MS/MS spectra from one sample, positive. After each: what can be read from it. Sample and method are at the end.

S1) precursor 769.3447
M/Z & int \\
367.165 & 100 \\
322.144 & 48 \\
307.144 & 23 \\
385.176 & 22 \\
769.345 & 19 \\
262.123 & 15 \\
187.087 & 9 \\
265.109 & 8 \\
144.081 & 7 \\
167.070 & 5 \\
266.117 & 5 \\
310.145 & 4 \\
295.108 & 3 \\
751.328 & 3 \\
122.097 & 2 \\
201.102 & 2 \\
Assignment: Not annotated. Retention 2.1 min.

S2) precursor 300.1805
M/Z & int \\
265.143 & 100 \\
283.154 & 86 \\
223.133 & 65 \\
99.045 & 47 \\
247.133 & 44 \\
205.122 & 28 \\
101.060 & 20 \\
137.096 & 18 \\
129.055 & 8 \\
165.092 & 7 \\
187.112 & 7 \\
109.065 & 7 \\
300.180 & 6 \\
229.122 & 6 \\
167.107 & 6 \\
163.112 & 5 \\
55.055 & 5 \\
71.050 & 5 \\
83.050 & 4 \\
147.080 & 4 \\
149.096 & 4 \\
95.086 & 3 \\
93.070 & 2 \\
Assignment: Ion C15H26NO5+, likely [M+NH4]+ of C15H22O5; structure open. Retention 2.1 min.
Peak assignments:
m/z 300.180 C15H26NO5+ precursor
m/z 283.154 C15H23O5+ loss of NH3
m/z 265.143 C15H21O4+ loss of H2O + NH3
m/z 247.133 C15H19O3+ loss of 2 H2O + NH3
m/z 229.122 C15H17O2+ loss of H9NO3
m/z 223.133 C13H19O3+ loss of C2H7NO2
m/z 205.122 C13H17O2+ loss of C2H9NO3
m/z 187.112 C13H15O+
m/z 167.107 C10H15O2+
m/z 165.092 C10H13O2+
m/z 163.112 C11H15O+
m/z 149.096 C10H13O+
m/z 147.080 C10H11O+
m/z 137.096 C9H13O+
m/z 129.055 C6H9O3+
m/z 109.065 C7H9O+
m/z 101.060 C5H9O2+
m/z 99.045 C5H7O2+
m/z 83.050 C5H7O+
m/z 71.050 C4H7O+
m/z 55.055 C4H7+
Structure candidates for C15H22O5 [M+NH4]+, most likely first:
2,5,8,11,14-Pentadecanepentone, CC(=O)CCC(=O)CCC(=O)CCC(=O)CCC(C)=O: 0.13
none of these: 0.87

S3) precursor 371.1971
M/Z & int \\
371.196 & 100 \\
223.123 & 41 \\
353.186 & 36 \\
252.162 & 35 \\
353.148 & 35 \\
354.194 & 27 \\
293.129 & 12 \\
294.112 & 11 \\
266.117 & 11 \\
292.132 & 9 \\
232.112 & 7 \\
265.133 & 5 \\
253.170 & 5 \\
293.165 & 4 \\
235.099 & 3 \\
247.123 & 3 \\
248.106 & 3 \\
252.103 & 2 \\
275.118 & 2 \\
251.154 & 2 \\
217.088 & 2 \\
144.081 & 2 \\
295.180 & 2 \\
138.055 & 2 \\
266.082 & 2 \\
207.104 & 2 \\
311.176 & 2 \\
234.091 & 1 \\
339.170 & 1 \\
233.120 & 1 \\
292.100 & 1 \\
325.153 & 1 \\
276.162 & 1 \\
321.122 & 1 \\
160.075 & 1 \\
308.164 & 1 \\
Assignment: Ion C21H27N2O4+, likely [M+H]+ of C21H26N2O4; structure open. Retention 2.1 min.
Peak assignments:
m/z 371.196 C21H27N2O4+ precursor
m/z 354.194 C21H26N2O3+•
m/z 353.186 C21H25N2O3+ loss of H2O
m/z 295.180 C19H23N2O+ loss of C2H4O3
m/z 294.112 C18H16NO3+ loss of C3H11NO
m/z 293.165 C19H21N2O+ loss of C2H6O3
m/z 293.129 C18H17N2O2+ loss of C3H10O2
m/z 275.118 C18H15N2O+ loss of C3H12O3
m/z 266.117 C17H16NO2+
m/z 265.133 C14H19NO4+•
m/z 253.170 C17H21N2+
m/z 252.162 C17H20N2+•
m/z 252.103 C16H14NO2+
m/z 251.154 C17H19N2+
m/z 223.123 C15H15N2+
m/z 217.088 C13H13O3+
m/z 144.081 C10H10N+
m/z 138.055 C7H8NO2+
Structure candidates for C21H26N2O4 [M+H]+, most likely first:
Vincamine N-oxide, CCC12CCC[N+]3([O-])CCc4c(n(c5ccccc45)C(O)(C(=O)OC)C1)C23: 0.18
CCC12CCC[N+]3([O-])CCC4(C(=Nc5ccccc54)C(O)(C(=O)OC)C1)C23: 0.12
none of these: 0.70

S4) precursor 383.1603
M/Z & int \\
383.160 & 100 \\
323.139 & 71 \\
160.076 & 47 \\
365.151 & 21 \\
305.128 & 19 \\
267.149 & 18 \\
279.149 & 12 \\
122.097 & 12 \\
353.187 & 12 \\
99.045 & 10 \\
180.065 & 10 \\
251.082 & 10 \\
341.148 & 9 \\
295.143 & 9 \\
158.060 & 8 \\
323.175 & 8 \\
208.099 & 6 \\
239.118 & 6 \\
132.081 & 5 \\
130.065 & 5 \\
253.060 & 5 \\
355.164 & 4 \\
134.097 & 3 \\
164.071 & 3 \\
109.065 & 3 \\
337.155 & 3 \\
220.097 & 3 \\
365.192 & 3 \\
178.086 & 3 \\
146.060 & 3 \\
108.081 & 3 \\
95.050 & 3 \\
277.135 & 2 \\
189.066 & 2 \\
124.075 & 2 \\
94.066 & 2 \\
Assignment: Ion formula C21H23N2O5+; adduct and structure open. Retention 2.2 min.
Peak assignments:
m/z 383.160 C21H23N2O5+ precursor
m/z 365.151 C21H21N2O4+ loss of H2O
m/z 323.139 C19H19N2O3+ loss of C2H4O2
m/z 305.128 C19H17N2O2+ loss of C2H6O3
m/z 279.149 C18H19N2O+
m/z 267.149 C17H19N2O+
m/z 253.060 C14H9N2O3+
m/z 251.082 C15H11N2O2+
m/z 239.118 C15H15N2O+
m/z 164.071 C9H10NO2+
m/z 160.076 C10H10NO+
m/z 158.060 C10H8NO+
m/z 134.097 C9H12N+
m/z 132.081 C9H10N+
m/z 130.065 C9H8N+
m/z 122.097 C8H12N+
m/z 109.065 C7H9O+
m/z 99.045 C5H7O2+

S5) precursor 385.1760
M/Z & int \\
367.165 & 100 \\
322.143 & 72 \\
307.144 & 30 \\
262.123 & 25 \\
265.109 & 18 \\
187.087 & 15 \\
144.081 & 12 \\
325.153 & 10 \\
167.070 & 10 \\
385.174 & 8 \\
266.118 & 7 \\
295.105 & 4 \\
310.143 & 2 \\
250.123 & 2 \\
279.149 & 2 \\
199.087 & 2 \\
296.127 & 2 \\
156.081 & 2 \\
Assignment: Ion formula C21H25N2O5+; adduct and structure open. Retention 2.2 min.
Peak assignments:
m/z 385.174 C21H25N2O5+ precursor
m/z 367.165 C21H23N2O4+ loss of H2O
m/z 322.143 C20H20NO3+ loss of CH5NO2
m/z 307.144 C19H19N2O2+ loss of C2H6O3
m/z 266.118 C17H16NO2+
m/z 265.109 C14H17O5+
m/z 262.123 C18H16NO+
m/z 187.087 C11H11N2O+
m/z 167.070 C9H11O3+
m/z 144.081 C10H10N+

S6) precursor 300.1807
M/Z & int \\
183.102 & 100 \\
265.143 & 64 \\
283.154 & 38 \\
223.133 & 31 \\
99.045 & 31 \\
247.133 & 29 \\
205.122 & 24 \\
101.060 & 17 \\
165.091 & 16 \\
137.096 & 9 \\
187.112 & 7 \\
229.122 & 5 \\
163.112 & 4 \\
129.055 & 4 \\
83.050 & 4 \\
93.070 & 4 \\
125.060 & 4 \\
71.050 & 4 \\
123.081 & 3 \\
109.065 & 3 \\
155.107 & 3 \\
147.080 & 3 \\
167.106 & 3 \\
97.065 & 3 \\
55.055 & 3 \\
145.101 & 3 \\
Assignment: Ion C15H26NO5+, likely [M+NH4]+ of C15H22O5; structure open. Retention 2.2 min.
Peak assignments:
m/z 283.154 C15H23O5+ loss of NH3
m/z 265.143 C15H21O4+ loss of H2O + NH3
m/z 247.133 C15H19O3+ loss of 2 H2O + NH3
m/z 229.122 C15H17O2+ loss of H9NO3
m/z 223.133 C13H19O3+ loss of C2H7NO2
m/z 205.122 C13H17O2+ loss of C2H9NO3
m/z 187.112 C13H15O+
m/z 183.102 C10H15O3+
m/z 165.091 C10H13O2+
m/z 163.112 C11H15O+
m/z 137.096 C9H13O+
m/z 129.055 C6H9O3+
m/z 101.060 C5H9O2+
m/z 99.045 C5H7O2+
m/z 83.050 C5H7O+
Structure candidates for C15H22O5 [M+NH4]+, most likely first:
2,5,8,11,14-Pentadecanepentone, CC(=O)CCC(=O)CCC(=O)CCC(=O)CCC(C)=O: 0.13
none of these: 0.87

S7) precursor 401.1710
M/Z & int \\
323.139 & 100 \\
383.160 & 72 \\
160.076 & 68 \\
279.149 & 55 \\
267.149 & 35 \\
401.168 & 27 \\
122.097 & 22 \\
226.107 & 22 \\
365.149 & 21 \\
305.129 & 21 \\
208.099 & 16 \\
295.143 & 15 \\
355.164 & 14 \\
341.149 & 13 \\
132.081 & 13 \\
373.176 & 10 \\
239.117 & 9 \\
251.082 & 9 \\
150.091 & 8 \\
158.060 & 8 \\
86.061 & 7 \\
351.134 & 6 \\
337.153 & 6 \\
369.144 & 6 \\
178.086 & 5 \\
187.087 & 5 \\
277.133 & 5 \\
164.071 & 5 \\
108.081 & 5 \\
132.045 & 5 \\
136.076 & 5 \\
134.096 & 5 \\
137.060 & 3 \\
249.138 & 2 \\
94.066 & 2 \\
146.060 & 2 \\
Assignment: Ion C21H25N2O6+, likely [M+H]+ of C21H24N2O6; structure open. Retention 2.2 min.
Peak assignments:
m/z 401.168 C21H25N2O6+ precursor
m/z 383.160 C21H23N2O5+ loss of H2O
m/z 373.176 C20H25N2O5+ loss of CO
m/z 369.144 C20H21N2O5+ loss of CH4O
m/z 365.149 C21H21N2O4+ loss of 2 H2O
m/z 355.164 C20H23N2O4+ loss of CH2O2
m/z 351.134 C20H19N2O4+ loss of CH6O2
m/z 341.149 C19H21N2O4+ loss of C2H4O2
m/z 323.139 C19H19N2O3+ loss of C2H6O3
m/z 305.129 C19H17N2O2+ loss of C2H8O4
m/z 295.143 C18H19N2O2+
m/z 279.149 C18H19N2O+
m/z 277.133 C18H17N2O+
m/z 267.149 C17H19N2O+
m/z 251.082 C15H11N2O2+
m/z 239.117 C15H15N2O+
m/z 226.107 C11H16NO4+
m/z 208.099 C14H12N2+•
m/z 187.087 C11H11N2O+
m/z 178.086 C10H12NO2+
m/z 164.071 C9H10NO2+
m/z 160.076 C10H10NO+
m/z 158.060 C10H8NO+
m/z 150.091 C9H12NO+
m/z 136.076 C8H10NO+
m/z 134.096 C9H12N+
m/z 132.081 C9H10N+
m/z 132.045 C8H6NO+
m/z 122.097 C8H12N+
m/z 108.081 C7H10N+
m/z 86.061 C4H8NO+

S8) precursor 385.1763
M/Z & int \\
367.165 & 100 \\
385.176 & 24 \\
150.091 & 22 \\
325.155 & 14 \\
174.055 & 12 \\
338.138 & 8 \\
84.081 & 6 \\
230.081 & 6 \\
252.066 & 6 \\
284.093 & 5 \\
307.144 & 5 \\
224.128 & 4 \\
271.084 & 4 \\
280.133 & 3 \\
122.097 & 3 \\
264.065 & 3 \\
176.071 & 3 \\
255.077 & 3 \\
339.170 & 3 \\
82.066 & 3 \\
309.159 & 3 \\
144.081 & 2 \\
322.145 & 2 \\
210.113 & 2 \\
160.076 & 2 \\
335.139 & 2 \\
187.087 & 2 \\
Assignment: Ion C21H25N2O5+, likely [M+H]+ of C21H24N2O5; structure open. Retention 2.2 min.
Peak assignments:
m/z 385.176 C21H25N2O5+ precursor
m/z 367.165 C21H23N2O4+ loss of H2O
m/z 338.138 C20H20NO4+ loss of CH5NO
m/z 325.155 C19H21N2O3+ loss of C2H4O2
m/z 307.144 C19H19N2O2+ loss of C2H6O3
m/z 284.093 C16H14NO4+
m/z 252.066 C15H10NO3+
m/z 230.081 C13H12NO3+
m/z 224.128 C12H18NO3+
m/z 174.055 C10H8NO2+
m/z 150.091 C9H12NO+
m/z 84.081 C5H10N+
Structure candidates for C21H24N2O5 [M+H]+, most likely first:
CCC1CC2CC3(C(=O)OC)C4=Nc5ccc(O)cc5C4(O)CCN(C2=O)C13 (in silico): 0.09
CCC1CC2CC3(C(=O)OC)C4=Nc5cccc(O)c5C4(O)CCN(C2=O)C13 (in silico): 0.04
none of these: 0.87

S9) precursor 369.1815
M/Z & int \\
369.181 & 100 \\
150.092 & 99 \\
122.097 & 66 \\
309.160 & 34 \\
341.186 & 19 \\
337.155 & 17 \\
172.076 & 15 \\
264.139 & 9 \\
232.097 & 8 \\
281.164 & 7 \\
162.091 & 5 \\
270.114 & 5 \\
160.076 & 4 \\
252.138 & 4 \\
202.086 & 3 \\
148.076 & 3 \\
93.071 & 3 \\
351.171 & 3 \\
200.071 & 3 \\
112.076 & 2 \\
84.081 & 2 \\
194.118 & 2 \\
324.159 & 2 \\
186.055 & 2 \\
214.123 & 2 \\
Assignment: Ion C21H25N2O4+, likely [M+H]+ of C21H24N2O4; structure open. Retention 2.2 min.
Peak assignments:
m/z 369.181 C21H25N2O4+ precursor
m/z 341.186 C20H25N2O3+ loss of CO
m/z 337.155 C20H21N2O3+ loss of CH4O
m/z 309.160 C19H21N2O2+ loss of C2H4O2
m/z 281.164 C18H21N2O+ loss of C3H4O3
m/z 270.114 C16H16NO3+ loss of C5H9NO
m/z 264.139 C18H18NO+
m/z 232.097 C13H14NO3+
m/z 172.076 C11H10NO+
m/z 162.091 C10H12NO+
m/z 150.092 C9H12NO+
m/z 122.097 C8H12N+
Structure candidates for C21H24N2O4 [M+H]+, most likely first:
CCC1CC2CC3(C(=O)OC)c4[nH]c5ccc(OC)cc5c4CN(C2=O)C13: 0.08
aspidophylline A, CC=C1CN(C=O)C2CC1C(C(=O)OC)C13CCOC21Nc1ccccc13: 0.03
none of these: 0.89

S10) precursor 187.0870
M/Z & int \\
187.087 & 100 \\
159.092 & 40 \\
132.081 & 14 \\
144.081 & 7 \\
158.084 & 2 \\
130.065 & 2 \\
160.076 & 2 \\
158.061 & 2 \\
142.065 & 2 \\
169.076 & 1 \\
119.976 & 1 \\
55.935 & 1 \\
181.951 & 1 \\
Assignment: Ion C11H11N2O+, likely [M+H]+ of C11H10N2O; structure open. Likely class: Indoles and derivatives. Retention 2.3 min.
Peak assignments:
m/z 187.087 C11H11N2O+ precursor
m/z 160.076 C10H10NO+ loss of HCN
m/z 159.092 C10H11N2+ loss of CO
m/z 158.061 C10H8NO+ loss of CH3N
m/z 144.081 C10H10N+ loss of HNCO
m/z 142.065 C10H8N+ loss of CH3NO
m/z 132.081 C9H10N+ loss of C2HNO
m/z 130.065 C9H8N+ loss of C2H3NO

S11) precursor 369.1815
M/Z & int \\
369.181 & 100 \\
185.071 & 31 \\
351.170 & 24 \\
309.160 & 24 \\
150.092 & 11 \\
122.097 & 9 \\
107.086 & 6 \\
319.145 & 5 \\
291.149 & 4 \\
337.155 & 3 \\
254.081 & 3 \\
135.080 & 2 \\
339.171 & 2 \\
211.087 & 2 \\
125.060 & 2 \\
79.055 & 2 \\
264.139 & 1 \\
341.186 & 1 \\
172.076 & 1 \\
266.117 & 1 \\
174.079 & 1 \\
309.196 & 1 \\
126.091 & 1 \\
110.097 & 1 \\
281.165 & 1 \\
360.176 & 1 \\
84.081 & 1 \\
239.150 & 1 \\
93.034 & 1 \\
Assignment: Ion C21H25N2O4+, likely [M+H]+ of C21H24N2O4; structure open. Retention 2.3 min.
Peak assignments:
m/z 369.181 C21H25N2O4+ precursor
m/z 351.170 C21H23N2O3+ loss of H2O
m/z 341.186 C20H25N2O3+ loss of CO
m/z 339.171 C20H23N2O3+ loss of CH2O
m/z 337.155 C20H21N2O3+ loss of CH4O
m/z 319.145 C20H19N2O2+ loss of CH6O2
m/z 309.160 C19H21N2O2+ loss of C2H4O2
m/z 291.149 C19H19N2O+ loss of C2H6O3
m/z 264.139 C18H18NO+
m/z 254.081 C15H12NO3+
m/z 211.087 C13H11N2O+
m/z 185.071 C11H9N2O+
m/z 172.076 C11H10NO+
m/z 150.092 C9H12NO+
m/z 135.080 C9H11O+
m/z 125.060 C7H9O2+
m/z 122.097 C8H12N+
m/z 107.086 C8H11+
m/z 79.055 C6H7+

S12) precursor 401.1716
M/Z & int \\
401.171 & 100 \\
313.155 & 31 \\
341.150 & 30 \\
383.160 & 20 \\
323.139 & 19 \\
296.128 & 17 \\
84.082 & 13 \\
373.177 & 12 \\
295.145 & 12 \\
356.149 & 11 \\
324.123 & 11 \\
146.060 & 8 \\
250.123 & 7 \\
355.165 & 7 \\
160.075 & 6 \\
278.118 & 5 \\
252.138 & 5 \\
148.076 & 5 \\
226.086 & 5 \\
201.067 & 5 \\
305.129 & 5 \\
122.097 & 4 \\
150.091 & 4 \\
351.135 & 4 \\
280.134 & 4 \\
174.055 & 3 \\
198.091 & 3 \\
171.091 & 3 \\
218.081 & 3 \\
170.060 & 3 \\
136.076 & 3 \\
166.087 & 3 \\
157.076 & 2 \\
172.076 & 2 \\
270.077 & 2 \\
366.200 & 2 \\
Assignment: Ion C21H25N2O6+, likely [M+H]+ of C21H24N2O6; structure open. Retention 2.3 min.
Peak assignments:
m/z 401.171 C21H25N2O6+ precursor
m/z 383.160 C21H23N2O5+ loss of H2O
m/z 373.177 C20H25N2O5+ loss of CO
m/z 356.149 C20H22NO5+ loss of CH3NO
m/z 355.165 C20H23N2O4+ loss of CH2O2
m/z 351.135 C20H19N2O4+ loss of CH6O2
m/z 341.150 C19H21N2O4+ loss of C2H4O2
m/z 324.123 C19H18NO4+ loss of C2H7NO2
m/z 323.139 C19H19N2O3+ loss of C2H6O3
m/z 313.155 C18H21N2O3+ loss of C3H4O3
m/z 305.129 C19H17N2O2+ loss of C2H8O4
m/z 296.128 C18H18NO3+
m/z 295.145 C18H19N2O2+
m/z 280.134 C18H18NO2+
m/z 278.118 C18H16NO2+
m/z 270.077 C15H12NO4+
m/z 252.138 C17H18NO+
m/z 250.123 C17H16NO+
m/z 226.086 C14H12NO2+
m/z 218.081 C12H12NO3+
m/z 201.067 C11H9N2O2+
m/z 198.091 C13H12NO+
m/z 174.055 C10H8NO2+
m/z 172.076 C11H10NO+
m/z 171.091 C11H11N2+
m/z 170.060 C11H8NO+
m/z 166.087 C9H12NO2+
m/z 157.076 C10H9N2+
m/z 150.091 C9H12NO+
m/z 148.076 C9H10NO+
m/z 146.060 C9H8NO+
m/z 136.076 C8H10NO+
m/z 122.097 C8H12N+
m/z 84.082 C5H10N+

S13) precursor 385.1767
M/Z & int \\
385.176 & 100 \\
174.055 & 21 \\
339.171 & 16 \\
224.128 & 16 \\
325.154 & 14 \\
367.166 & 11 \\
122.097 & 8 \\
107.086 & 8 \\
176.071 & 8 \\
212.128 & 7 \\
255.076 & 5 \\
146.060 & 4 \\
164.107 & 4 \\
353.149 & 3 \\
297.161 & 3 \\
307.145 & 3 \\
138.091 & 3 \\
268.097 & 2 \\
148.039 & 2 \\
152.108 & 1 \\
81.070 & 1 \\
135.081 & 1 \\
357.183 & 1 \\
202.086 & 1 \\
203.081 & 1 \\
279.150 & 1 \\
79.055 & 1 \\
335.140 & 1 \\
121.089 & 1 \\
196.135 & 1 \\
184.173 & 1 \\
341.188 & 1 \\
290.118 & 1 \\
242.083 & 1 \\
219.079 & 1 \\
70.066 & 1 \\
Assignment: Ion formula C21H25N2O5+; adduct and structure open. Retention 2.3 min.
Peak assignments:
m/z 385.176 C21H25N2O5+ precursor
m/z 367.166 C21H23N2O4+ loss of H2O
m/z 357.183 C20H25N2O4+ loss of CO
m/z 353.149 C20H21N2O4+ loss of CH4O
m/z 339.171 C20H23N2O3+ loss of CH2O2
m/z 325.154 C19H21N2O3+ loss of C2H4O2
m/z 307.145 C19H19N2O2+ loss of C2H6O3
m/z 297.161 C18H21N2O2+ loss of C3H4O3
m/z 279.150 C18H19N2O+
m/z 268.097 C16H14NO3+
m/z 255.076 C14H11N2O3+
m/z 224.128 C12H18NO3+
m/z 212.128 C11H18NO3+
m/z 203.081 C11H11N2O2+
m/z 202.086 C12H12NO2+
m/z 176.071 C10H10NO2+
m/z 174.055 C10H8NO2+
m/z 164.107 C10H14NO+
m/z 152.108 C9H14NO+
m/z 148.039 C8H6NO2+
m/z 146.060 C9H8NO+
m/z 138.091 C8H12NO+
m/z 135.081 C9H11O+
m/z 122.097 C8H12N+
m/z 107.086 C8H11+
m/z 81.070 C6H9+

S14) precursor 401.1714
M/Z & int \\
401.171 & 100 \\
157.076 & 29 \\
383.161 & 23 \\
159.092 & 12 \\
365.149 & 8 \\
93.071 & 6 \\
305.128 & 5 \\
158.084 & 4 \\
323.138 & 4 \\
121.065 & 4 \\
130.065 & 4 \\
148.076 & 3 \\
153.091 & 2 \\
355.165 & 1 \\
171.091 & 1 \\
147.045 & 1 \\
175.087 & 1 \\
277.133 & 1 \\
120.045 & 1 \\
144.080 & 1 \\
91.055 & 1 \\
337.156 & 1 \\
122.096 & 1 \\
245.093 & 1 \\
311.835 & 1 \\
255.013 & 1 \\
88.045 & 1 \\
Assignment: Ion C21H25N2O6+, likely [M+H]+ of C21H24N2O6; structure open. Retention 2.4 min.
Peak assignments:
m/z 401.171 C21H25N2O6+ precursor
m/z 383.161 C21H23N2O5+ loss of H2O
m/z 365.149 C21H21N2O4+ loss of 2 H2O
m/z 355.165 C20H23N2O4+ loss of CH2O2
m/z 323.138 C16H21NO6+•
m/z 305.128 C19H17N2O2+ loss of C2H8O4
m/z 175.087 C10H11N2O+
m/z 171.091 C11H11N2+
m/z 159.092 C10H11N2+
m/z 158.084 C10H10N2+•
m/z 157.076 C10H9N2+
m/z 153.091 C9H13O2+
m/z 148.076 C9H10NO+
m/z 147.045 C9H7O2+
m/z 130.065 C9H8N+
m/z 121.065 C8H9O+
m/z 93.071 C7H9+

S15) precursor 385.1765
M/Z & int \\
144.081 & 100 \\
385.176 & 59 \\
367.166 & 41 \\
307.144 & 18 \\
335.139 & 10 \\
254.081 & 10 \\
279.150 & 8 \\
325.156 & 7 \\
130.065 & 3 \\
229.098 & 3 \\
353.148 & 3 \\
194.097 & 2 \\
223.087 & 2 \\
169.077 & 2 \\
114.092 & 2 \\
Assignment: Ion formula C21H25N2O5+; adduct and structure open. Retention 2.4 min.
Peak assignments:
m/z 385.176 C21H25N2O5+ precursor
m/z 367.166 C21H23N2O4+ loss of H2O
m/z 335.139 C20H19N2O3+ loss of CH6O2
m/z 325.156 C19H21N2O3+ loss of C2H4O2
m/z 307.144 C19H19N2O2+ loss of C2H6O3
m/z 279.150 C18H19N2O+
m/z 254.081 C15H12NO3+
m/z 144.081 C10H10N+

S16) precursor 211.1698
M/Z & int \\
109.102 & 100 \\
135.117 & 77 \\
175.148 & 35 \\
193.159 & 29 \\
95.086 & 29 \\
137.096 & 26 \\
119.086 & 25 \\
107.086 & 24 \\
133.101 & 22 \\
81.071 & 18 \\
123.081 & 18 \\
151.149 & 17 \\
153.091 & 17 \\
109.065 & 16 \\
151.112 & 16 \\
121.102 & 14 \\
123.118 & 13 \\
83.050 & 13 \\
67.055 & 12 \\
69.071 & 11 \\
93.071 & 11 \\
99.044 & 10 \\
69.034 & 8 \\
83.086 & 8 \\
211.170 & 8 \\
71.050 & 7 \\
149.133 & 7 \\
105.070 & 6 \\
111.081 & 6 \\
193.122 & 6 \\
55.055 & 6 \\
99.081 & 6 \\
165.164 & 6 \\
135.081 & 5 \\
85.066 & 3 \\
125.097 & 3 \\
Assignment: Ion C13H23O2+, likely [M+H]+ of C13H22O2; structure open. Retention 2.4 min.
Peak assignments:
m/z 211.170 C13H23O2+ precursor
m/z 193.159 C13H21O+ loss of H2O
m/z 175.148 C13H19+ loss of 2 H2O
m/z 165.164 C12H21+ loss of CH2O2
m/z 153.091 C9H13O2+ loss of C4H10
m/z 151.149 C11H19+ loss of C2H4O2
m/z 151.112 C10H15O+ loss of C3H8O
m/z 149.133 C11H17+ loss of C2H6O2
m/z 137.096 C9H13O+ loss of C4H10O
m/z 135.117 C10H15+ loss of C3H8O2
m/z 133.101 C10H13+ loss of C3H10O2
m/z 123.118 C9H15+ loss of C4H8O2
m/z 123.081 C8H11O+ loss of C5H12O
m/z 121.102 C9H13+ loss of C4H10O2
m/z 111.081 C7H11O+
m/z 109.102 C8H13+
m/z 109.065 C7H9O+
m/z 107.086 C8H11+
m/z 105.070 C8H9+
m/z 99.081 C6H11O+
m/z 99.044 C5H7O2+
m/z 95.086 C7H11+
m/z 93.071 C7H9+
m/z 83.086 C6H11+
m/z 83.050 C5H7O+
m/z 81.071 C6H9+
m/z 71.050 C4H7O+
m/z 69.071 C5H9+
m/z 69.034 C4H5O+
m/z 67.055 C5H7+
m/z 55.055 C4H7+

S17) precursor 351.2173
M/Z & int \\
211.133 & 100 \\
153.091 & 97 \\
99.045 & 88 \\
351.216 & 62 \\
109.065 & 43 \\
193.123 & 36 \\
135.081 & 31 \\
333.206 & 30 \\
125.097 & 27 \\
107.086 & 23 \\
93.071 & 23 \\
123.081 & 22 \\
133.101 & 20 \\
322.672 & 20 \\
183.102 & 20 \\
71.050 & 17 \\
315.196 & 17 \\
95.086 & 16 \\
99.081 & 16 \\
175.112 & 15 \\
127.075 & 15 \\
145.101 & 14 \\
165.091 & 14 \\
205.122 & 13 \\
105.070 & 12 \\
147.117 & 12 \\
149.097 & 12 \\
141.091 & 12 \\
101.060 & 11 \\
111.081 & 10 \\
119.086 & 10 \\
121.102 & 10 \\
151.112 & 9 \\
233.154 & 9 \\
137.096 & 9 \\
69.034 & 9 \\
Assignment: Ion formula C20H31O5+; adduct and structure open. Retention 2.4 min.
Peak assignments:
m/z 351.216 C20H31O5+ precursor
m/z 333.206 C20H29O4+ loss of H2O
m/z 315.196 C20H27O3+ loss of 2 H2O
m/z 233.154 C15H21O2+
m/z 211.133 C12H19O3+
m/z 205.122 C13H17O2+
m/z 193.123 C12H17O2+
m/z 183.102 C10H15O3+
m/z 175.112 C12H15O+
m/z 165.091 C10H13O2+
m/z 153.091 C9H13O2+
m/z 151.112 C10H15O+
m/z 149.097 C10H13O+
m/z 147.117 C11H15+
m/z 145.101 C11H13+
m/z 141.091 C8H13O2+
m/z 137.096 C9H13O+
m/z 135.081 C9H11O+
m/z 133.101 C10H13+
m/z 127.075 C7H11O2+
m/z 125.097 C8H13O+
m/z 123.081 C8H11O+
m/z 121.102 C9H13+
m/z 119.086 C9H11+
m/z 111.081 C7H11O+
m/z 109.065 C7H9O+
m/z 107.086 C8H11+
m/z 105.070 C8H9+
m/z 101.060 C5H9O2+
m/z 99.081 C6H11O+
m/z 99.045 C5H7O2+
m/z 95.086 C7H11+
m/z 93.071 C7H9+
m/z 71.050 C4H7O+
m/z 69.034 C4H5O+

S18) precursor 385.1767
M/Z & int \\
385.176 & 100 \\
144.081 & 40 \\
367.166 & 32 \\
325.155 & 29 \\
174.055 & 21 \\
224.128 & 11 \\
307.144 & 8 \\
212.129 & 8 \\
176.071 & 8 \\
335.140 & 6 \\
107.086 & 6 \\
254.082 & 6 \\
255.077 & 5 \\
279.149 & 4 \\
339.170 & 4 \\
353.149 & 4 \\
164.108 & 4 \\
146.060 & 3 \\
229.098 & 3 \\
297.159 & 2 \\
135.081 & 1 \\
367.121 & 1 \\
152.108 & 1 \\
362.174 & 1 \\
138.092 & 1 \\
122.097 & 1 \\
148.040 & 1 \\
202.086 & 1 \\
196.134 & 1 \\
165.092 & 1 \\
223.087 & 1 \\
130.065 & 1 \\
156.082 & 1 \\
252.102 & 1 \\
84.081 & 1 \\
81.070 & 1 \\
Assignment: Ion formula C21H25N2O5+; adduct and structure open. Retention 2.4 min.
Peak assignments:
m/z 385.176 C21H25N2O5+ precursor
m/z 367.166 C21H23N2O4+ loss of H2O
m/z 353.149 C20H21N2O4+ loss of CH4O
m/z 339.170 C20H23N2O3+ loss of CH2O2
m/z 335.140 C20H19N2O3+ loss of CH6O2
m/z 325.155 C19H21N2O3+ loss of C2H4O2
m/z 307.144 C19H19N2O2+ loss of C2H6O3
m/z 279.149 C18H19N2O+
m/z 255.077 C14H11N2O3+
m/z 254.082 C15H12NO3+
m/z 229.098 C13H13N2O2+
m/z 224.128 C12H18NO3+
m/z 212.129 C11H18NO3+
m/z 176.071 C10H10NO2+
m/z 174.055 C10H8NO2+
m/z 164.108 C10H14NO+
m/z 146.060 C9H8NO+
m/z 144.081 C10H10N+
m/z 107.086 C8H11+

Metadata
Source: Tabernaemontana bovina
Instrument: Q Exactive
Extract: ethyl acetate (100%)
Method: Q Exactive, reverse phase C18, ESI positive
Material: leaves
Dataset: sdiv ecometabolomics toydataset
Accession: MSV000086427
